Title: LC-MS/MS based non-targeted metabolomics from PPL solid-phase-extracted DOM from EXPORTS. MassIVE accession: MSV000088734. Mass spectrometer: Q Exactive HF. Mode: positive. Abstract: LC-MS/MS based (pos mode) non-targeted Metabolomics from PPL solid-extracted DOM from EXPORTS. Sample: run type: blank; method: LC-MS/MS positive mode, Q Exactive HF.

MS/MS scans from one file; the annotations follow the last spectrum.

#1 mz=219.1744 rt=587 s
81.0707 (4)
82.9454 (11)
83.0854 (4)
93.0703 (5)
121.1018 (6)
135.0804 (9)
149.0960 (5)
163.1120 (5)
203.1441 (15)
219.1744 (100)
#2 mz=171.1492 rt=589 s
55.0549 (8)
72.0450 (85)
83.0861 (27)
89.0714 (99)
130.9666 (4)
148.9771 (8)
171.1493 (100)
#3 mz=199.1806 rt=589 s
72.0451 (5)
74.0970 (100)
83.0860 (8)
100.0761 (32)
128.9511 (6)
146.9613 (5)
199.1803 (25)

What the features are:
1 (219.1744): The ion is C15H23O+. (p = 1.00).
Annotated peaks: m/z 81.0707 C6H9+ | m/z 83.0854 C6H11+ | m/z 93.0703 C7H9+ | m/z 121.1018 C9H13+ | m/z 135.0804 C9H11O+ | m/z 149.0960 C10H13O+ | m/z 163.1120 C11H15O+ | m/z 203.1441 C14H19O+ | m/z 219.1744 precursor
Possible structures for C15H22O [M+H]+ (probability): Cc1coc2c1CCC1CCCC(C)C21C 11% | 3,5-Di-tert-butylbenzaldehyde, CC(C)(C)c1cc(C=O)cc(C(C)(C)C)c1 3% | not listed 86%
2 (171.1492): C9H19N2O+; most likely C9H18N2O as [M+H]+. No structure assigned. (p = 0.91).
Annotated peaks: m/z 55.0549 C4H7+ | m/z 72.0450 C3H6NO+ | m/z 83.0861 C6H11+ | m/z 89.0714 C3H9N2O+ | m/z 171.1493 precursor
Possible structures for C9H18N2O [M+H]+ (probability): 3-Cyclohexyl-1,1-dimethylurea, CN(C)C(=O)NC1CCCCC1 14% | not listed 86%
3 (199.1806): C11H23N2O+; most likely C11H22N2O as [M+H]+. No structure assigned. Class: Organic carbonic acids and derivatives.
Annotated peaks: m/z 72.0451 C3H6NO+ | m/z 74.0970 C4H12N+ | m/z 83.0860 C6H11+ | m/z 100.0761 C5H10NO+ | m/z 199.1803 precursor
Possible structures for C11H22N2O [M+H]+ (probability): 3-cyclohexyl-1,1-diethylurea, CCN(CC)C(=O)NC1CCCCC1 20% | not listed 80%
